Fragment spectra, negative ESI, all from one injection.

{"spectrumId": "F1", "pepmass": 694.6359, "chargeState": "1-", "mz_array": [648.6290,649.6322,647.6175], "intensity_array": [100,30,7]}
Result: Ion formula C43H84NO5-; adduct and structure open. Energy setting: 35.
Peaks:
648.6290 = C42H82NO3- (loss of CH2O2)

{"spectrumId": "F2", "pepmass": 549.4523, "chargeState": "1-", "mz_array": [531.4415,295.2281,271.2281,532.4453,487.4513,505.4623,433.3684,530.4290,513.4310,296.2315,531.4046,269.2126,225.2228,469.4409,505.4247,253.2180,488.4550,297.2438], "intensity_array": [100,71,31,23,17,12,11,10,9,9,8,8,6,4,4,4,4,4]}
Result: Ion C34H61O5-, likely [M-H]- of C34H62O5; structure open. Likely class: Fatty Acyls. Energy setting: 35.
Peaks:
531.4415 = C34H59O4- (loss of H2O)
513.4310 = C34H57O3- (loss of 2 H2O)
505.4623 = C33H61O3- (loss of CO2)
487.4513 = C33H59O2- (loss of CH2O3)
469.4409 = C33H57O- (loss of CH4O4)
433.3684 = C28H49O3-
295.2281 = C18H31O3-
271.2281 = C16H31O3-
269.2126 = C16H29O3-
253.2180 = C16H29O2-
225.2228 = C15H29O-

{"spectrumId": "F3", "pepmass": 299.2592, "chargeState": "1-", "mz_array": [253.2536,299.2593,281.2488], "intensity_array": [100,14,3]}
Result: Ion formula C18H35O3-; adduct and structure open. Likely class: Fatty Acyls. Energy setting: 35.
Peaks:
299.2593 = C18H35O3- precursor
253.2536 = C17H33O- (loss of CH2O2)

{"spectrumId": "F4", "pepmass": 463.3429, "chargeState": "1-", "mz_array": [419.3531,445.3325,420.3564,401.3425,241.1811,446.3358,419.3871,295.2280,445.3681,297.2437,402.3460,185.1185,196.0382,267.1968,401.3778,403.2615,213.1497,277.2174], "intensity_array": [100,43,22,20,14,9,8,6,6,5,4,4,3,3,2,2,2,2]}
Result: Ion C28H47O5-, likely [M-H]- of C28H48O5; structure open. Energy setting: 35.
Peaks:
445.3325 = C28H45O4- (loss of H2O)
419.3531 = C27H47O3- (loss of CO2)
401.3425 = C27H45O2- (loss of CH2O3)
297.2437 = C18H33O3-
295.2280 = C18H31O3-
241.1811 = C14H25O3-

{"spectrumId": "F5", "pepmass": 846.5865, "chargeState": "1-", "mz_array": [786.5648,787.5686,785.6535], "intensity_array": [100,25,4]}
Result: Ion formula C45H85NO11P-; adduct and structure open. Energy setting: 35.
Peaks:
786.5648 = C43H81NO9P- (loss of C2H4O2)

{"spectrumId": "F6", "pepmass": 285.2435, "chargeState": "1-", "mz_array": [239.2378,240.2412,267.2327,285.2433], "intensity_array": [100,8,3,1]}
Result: Ion formula C17H33O3-; adduct and structure open. Likely class: Fatty Acyls. Energy setting: 35.
Peaks:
285.2433 = C17H33O3- precursor
239.2378 = C16H31O- (loss of CH2O2)

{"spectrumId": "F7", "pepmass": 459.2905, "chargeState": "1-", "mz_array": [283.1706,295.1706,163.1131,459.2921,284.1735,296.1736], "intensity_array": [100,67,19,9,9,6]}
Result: Ion C31H39O3-, likely [M-H]- of C31H40O3; structure open. Likely class: Benzene and substituted derivatives. Energy setting: 35.
Structure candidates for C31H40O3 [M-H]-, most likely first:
Cc1cc(Cc2cc(C)cc(C(C)(C)C)c2O)c(O)c(Cc2cc(C)cc(C(C)(C)C)c2O)c1: 34%
CCCCc1cc(C)cc(Cc2cc(C)cc(Cc3cc(C)cc(CCCC)c3O)c2O)c1O: 4%
something else: 62%
Peaks:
459.2921 = C31H39O3- precursor
295.1706 = C20H23O2-
283.1706 = C19H23O2-
163.1131 = C11H15O-

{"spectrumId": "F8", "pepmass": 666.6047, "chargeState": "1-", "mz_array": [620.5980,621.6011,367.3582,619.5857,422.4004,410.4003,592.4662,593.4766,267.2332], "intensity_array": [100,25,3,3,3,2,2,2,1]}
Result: Ion formula C41H80NO5-; adduct and structure open. Energy setting: 35.
Peaks:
620.5980 = C40H78NO3- (loss of CH2O2)

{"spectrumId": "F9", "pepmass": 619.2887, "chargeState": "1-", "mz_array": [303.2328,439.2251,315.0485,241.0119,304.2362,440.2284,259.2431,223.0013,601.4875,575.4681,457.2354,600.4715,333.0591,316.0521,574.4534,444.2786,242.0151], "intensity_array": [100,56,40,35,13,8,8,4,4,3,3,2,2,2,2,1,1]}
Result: Ion formula C29H48O12P-; adduct and structure open. Likely class: Glycerophospholipids. Energy setting: 35.
Peaks:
439.2251 = C23H36O6P-
315.0485 = C9H16O10P-
303.2328 = C20H31O2-
259.2431 = C19H31-
241.0119 = C6H10O8P-

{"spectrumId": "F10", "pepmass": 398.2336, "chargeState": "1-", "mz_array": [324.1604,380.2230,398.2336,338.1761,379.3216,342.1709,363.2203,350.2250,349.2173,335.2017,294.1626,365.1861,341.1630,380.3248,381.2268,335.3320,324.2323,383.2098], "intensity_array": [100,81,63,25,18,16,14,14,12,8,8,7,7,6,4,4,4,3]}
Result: Ion C24H32NO4-, likely [M-H]- of C24H33NO4; structure open. Energy setting: 35.
Peaks:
398.2336 = C24H32NO4- precursor
380.2230 = C24H30NO3- (loss of H2O)
363.2203 = C24H29NO2-•
342.1709 = C20H24NO4- (loss of C4H8)
338.1761 = C21H24NO3- (loss of C3H8O)
335.2017 = C23H27O2- (loss of CH5NO2)
324.1604 = C20H22NO3- (loss of C4H10O)

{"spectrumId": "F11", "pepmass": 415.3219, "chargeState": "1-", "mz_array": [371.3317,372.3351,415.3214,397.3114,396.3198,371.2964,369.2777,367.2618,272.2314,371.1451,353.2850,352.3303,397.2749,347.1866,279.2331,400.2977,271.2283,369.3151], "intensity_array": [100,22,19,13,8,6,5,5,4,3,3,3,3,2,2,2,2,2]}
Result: Ion C27H43O3-, likely [M-H]- of C27H44O3; structure open. Energy setting: 35.
Structure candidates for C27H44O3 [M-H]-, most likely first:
CC(C)CCCC(C)C1CCC2C(CC(=O)O)C(C3(C)CCC=CC3=O)CCC12C: 16%
CC(CCCC(=CO)C(=O)O)C1CCC2C3CCC4CCCCC4(C)C3CCC12C: 8%
7alpha,27-dihydroxycholestenone, C=C(CCCC(C)C1CCC2C3C(O)CC4CCCCC4(C)C3CCC12C)C(=O)O: 8%
CC(C(=O)O)=C(O)CCC(C)C1CCC2C3CCC4CCCCC4(C)C3CCC12C: 6%
(5alpha)-3-oxocholestan-26-oic acid, CC(CCCC(C)C1CCC2C3CCC4CC(=O)CCC4(C)C3CCC12C)C(=O)O: 4%
something else: 58%
Peaks:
415.3214 = C27H43O3- precursor
397.3114 = C27H41O2- (loss of H2O)
371.3317 = C26H43O- (loss of CO2)
371.2964 = C25H39O2- (loss of C2H4O)

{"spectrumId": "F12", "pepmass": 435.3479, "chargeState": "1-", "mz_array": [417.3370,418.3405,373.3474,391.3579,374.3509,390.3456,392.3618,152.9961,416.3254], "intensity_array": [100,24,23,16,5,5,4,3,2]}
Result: Ion C27H47O4-, likely [M-H]- of C27H48O4; structure open. Energy setting: 35.
Peaks:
417.3370 = C27H45O3- (loss of H2O)
391.3579 = C26H47O2- (loss of CO2)
373.3474 = C26H45O- (loss of CH2O3)

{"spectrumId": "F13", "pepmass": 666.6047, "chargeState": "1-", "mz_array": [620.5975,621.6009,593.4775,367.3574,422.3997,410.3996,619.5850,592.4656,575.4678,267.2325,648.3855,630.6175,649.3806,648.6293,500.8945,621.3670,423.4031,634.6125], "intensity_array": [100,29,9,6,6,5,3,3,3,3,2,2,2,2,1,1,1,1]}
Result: Ion formula C41H80NO5-; adduct and structure open. Energy setting: 35.
Peaks:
620.5975 = C40H78NO3- (loss of CH2O2)
422.3997 = C27H52NO2-
410.3996 = C26H52NO2-
367.3574 = C24H47O2-

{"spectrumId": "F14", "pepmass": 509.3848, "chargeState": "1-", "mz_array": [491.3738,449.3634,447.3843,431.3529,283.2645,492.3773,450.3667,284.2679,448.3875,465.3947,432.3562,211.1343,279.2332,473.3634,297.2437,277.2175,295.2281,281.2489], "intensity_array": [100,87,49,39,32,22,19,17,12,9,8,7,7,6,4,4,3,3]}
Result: Ion formula C30H53O6-; adduct and structure open. Energy setting: 35.
Peaks:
491.3738 = C30H51O5- (loss of H2O)
473.3634 = C30H49O4- (loss of 2 H2O)
465.3947 = C29H53O4- (loss of CO2)
449.3634 = C28H49O4- (loss of C2H4O2)
447.3843 = C29H51O3- (loss of CH2O3)
431.3529 = C28H47O3- (loss of C2H6O3)
283.2645 = C18H35O2-
279.2332 = C18H31O2-
211.1343 = C12H19O3-

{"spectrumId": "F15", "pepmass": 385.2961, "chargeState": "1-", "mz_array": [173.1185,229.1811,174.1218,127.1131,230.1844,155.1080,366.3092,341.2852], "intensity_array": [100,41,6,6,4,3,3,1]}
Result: Ion formula C22H41O5-; adduct and structure open. Energy setting: 35.
Peaks:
229.1811 = C13H25O3-
173.1185 = C9H17O3-
127.1131 = C8H15O-

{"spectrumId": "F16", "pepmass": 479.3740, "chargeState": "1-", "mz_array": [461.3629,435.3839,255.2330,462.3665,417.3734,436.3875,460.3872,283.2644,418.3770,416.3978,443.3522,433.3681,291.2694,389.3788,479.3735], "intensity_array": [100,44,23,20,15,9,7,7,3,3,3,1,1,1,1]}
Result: Ion C29H51O5-, likely [M-H]- of C29H52O5; structure open. Energy setting: 35.
Peaks:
479.3735 = C29H51O5- precursor
461.3629 = C29H49O4- (loss of H2O)
435.3839 = C28H51O3- (loss of CO2)
417.3734 = C28H49O2- (loss of CH2O3)
283.2644 = C18H35O2-
255.2330 = C16H31O2-

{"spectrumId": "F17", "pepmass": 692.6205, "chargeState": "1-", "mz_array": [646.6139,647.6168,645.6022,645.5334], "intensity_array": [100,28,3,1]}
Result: Ion formula C43H82NO5-; adduct and structure open. Likely class: Sphingolipids. Energy setting: 35.
Peaks:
646.6139 = C42H80NO3- (loss of CH2O2)

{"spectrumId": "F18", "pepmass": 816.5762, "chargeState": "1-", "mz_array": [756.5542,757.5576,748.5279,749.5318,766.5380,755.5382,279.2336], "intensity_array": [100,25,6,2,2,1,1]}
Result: Tentative composition C44H83NO10P-. Energy setting: 35.
Peaks:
756.5542 = C42H79NO8P- (loss of C2H4O2)
748.5279 = C43H75NO7P- (loss of CH8O3)

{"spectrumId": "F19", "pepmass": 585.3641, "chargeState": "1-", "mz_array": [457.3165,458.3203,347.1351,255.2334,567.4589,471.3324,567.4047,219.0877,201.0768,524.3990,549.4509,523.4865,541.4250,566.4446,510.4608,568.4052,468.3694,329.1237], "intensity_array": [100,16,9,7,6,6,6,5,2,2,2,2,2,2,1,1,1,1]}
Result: Ion C31H53O10-, likely [M-H]- of C31H54O10; structure open. Energy setting: 35.
Peaks:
471.3324 = C26H47O7-
457.3165 = C25H45O7-
347.1351 = C15H23O9-
255.2334 = C16H31O2-
219.0877 = C9H15O6-

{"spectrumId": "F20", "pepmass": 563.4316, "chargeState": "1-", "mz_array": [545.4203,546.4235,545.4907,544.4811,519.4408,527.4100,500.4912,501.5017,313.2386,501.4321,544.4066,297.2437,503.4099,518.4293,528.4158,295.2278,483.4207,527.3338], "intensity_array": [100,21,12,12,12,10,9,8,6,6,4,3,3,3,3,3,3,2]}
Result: Ion C34H59O6-, likely [M-H]- of C34H60O6; structure open. Energy setting: 35.
Peaks:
545.4203 = C34H57O5- (loss of H2O)
527.4100 = C34H55O4- (loss of 2 H2O)
519.4408 = C33H59O4- (loss of CO2)
501.4321 = C33H57O3- (loss of CH2O3)
313.2386 = C18H33O4-

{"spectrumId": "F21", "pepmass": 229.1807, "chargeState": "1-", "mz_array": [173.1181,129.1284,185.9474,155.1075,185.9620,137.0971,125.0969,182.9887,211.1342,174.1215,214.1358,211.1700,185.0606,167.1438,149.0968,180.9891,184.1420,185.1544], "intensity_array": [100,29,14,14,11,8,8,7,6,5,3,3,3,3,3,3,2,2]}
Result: Ion formula C13H25O3-; adduct and structure open. Energy setting: 35.
Peaks:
173.1181 = C9H17O3- (loss of C4H8)
155.1075 = C9H15O2- (loss of C4H10O)
129.1284 = C8H17O-
125.0969 = C8H13O-

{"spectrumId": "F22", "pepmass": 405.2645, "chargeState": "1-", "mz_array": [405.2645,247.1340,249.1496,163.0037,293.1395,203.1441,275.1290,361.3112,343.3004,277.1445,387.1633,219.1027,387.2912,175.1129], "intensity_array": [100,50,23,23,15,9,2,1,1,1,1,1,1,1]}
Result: Ion C24H37O5-, likely [M-H]- of C24H38O5; structure open. Energy setting: 35.
Structure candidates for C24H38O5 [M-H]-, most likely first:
bis(2-ethylhexyl) 4-hydroxybenzene-1,2-dicarboxylate, CCCCC(CC)COC(=O)c1ccc(O)cc1C(=O)OCC(CC)CCCC: 26%
dioctyl 4-hydroxybenzene-1,2-dicarboxylate, CCCCCCCCOC(=O)c1ccc(O)cc1C(=O)OCCCCCCCC (in silico): 4%
something else: 70%
Peaks:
405.2645 = C24H37O5- precursor
293.1395 = C16H21O5-
249.1496 = C15H21O3-
247.1340 = C15H19O3-
203.1441 = C14H19O-

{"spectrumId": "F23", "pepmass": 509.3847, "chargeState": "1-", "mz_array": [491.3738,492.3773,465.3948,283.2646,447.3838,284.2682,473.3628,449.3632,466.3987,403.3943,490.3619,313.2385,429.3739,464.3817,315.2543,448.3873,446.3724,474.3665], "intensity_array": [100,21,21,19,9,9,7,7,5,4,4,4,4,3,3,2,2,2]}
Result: Ion C30H53O6-, likely [M-H]- of C30H54O6; structure open. Energy setting: 35.
Peaks:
491.3738 = C30H51O5- (loss of H2O)
473.3628 = C30H49O4- (loss of 2 H2O)
465.3948 = C29H53O4- (loss of CO2)
449.3632 = C28H49O4- (loss of C2H4O2)
447.3838 = C29H51O3- (loss of CH2O3)
403.3943 = C28H51O-
283.2646 = C18H35O2-

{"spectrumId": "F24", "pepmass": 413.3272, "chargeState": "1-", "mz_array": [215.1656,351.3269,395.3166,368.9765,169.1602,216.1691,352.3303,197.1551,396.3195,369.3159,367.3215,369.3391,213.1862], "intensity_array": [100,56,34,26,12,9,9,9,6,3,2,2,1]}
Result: Ion formula C24H45O5-; adduct and structure open. Energy setting: 35.
Structure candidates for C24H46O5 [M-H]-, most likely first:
2-(12-hydroxydodecanoyloxy)dodecanoic acid, CCCCCCCCCCC(OC(=O)CCCCCCCCCCCO)C(=O)O: 9%
12-(2-hydroxydodecanoyloxy)dodecanoic acid, CCCCCCCCCCC(O)C(=O)OCCCCCCCCCCCC(=O)O: 8%
3-(12-hydroxydodecanoyloxy)dodecanoic acid, CCCCCCCCCC(CC(=O)O)OC(=O)CCCCCCCCCCCO: 7%
3-(2-hydroxydodecanoyloxy)dodecanoic acid, CCCCCCCCCCC(O)C(=O)OC(CCCCCCCCC)CC(=O)O: 6%
something else: 70%
Peaks:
395.3166 = C24H43O4- (loss of H2O)
351.3269 = C23H43O2- (loss of CH2O3)
215.1656 = C12H23O3-
197.1551 = C12H21O2-
169.1602 = C11H21O-

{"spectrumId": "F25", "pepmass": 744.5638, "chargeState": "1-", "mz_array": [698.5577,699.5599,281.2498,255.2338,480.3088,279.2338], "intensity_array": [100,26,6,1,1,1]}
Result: Ion formula C41H78NO10-; adduct and structure open. Likely class: Sphingolipids. Energy setting: 35.
Peaks:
698.5577 = C40H76NO8- (loss of CH2O2)

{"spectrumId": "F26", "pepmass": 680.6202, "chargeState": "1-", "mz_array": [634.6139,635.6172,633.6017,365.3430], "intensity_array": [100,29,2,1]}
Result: Ion formula C42H82NO5-; adduct and structure open. Likely class: Sphingolipids. Energy setting: 35.
Peaks:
634.6139 = C41H80NO3- (loss of CH2O2)

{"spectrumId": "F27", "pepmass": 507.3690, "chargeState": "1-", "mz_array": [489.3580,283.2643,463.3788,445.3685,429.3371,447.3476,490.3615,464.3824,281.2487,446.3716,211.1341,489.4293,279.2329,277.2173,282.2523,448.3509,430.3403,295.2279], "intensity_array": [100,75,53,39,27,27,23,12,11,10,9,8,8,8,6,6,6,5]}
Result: Ion formula C30H51O6-; adduct and structure open. Energy setting: 35.
Peaks:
489.3580 = C30H49O5- (loss of H2O)
463.3788 = C29H51O4- (loss of CO2)
447.3476 = C28H47O4- (loss of C2H4O2)
445.3685 = C29H49O3- (loss of CH2O3)
429.3371 = C28H45O3- (loss of C2H6O3)
295.2279 = C18H31O3-
283.2643 = C18H35O2-
281.2487 = C18H33O2-
279.2329 = C18H31O2-
277.2173 = C18H29O2-
211.1341 = C12H19O3-

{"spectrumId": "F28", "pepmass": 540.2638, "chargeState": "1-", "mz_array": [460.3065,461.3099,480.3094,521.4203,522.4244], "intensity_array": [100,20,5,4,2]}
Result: Ion C27H42NO8S-, likely [M-H]- of C27H43NO8S; structure open. Likely class: Steroids and steroid derivatives. Energy setting: 35.
Peaks:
460.3065 = C27H42NO5- (loss of SO3)

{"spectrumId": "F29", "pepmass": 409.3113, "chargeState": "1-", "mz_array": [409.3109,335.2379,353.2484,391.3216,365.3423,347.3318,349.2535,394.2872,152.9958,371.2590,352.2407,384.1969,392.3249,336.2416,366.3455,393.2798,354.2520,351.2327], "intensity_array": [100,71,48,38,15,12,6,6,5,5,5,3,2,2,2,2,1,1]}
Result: Ion formula C28H41O2-; adduct and structure open. Energy setting: 35.
Peaks:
409.3109 = C28H41O2- precursor
353.2484 = C24H33O2- (loss of C4H8)
349.2535 = C25H33O- (loss of C3H8O)
335.2379 = C24H31O- (loss of C4H10O)
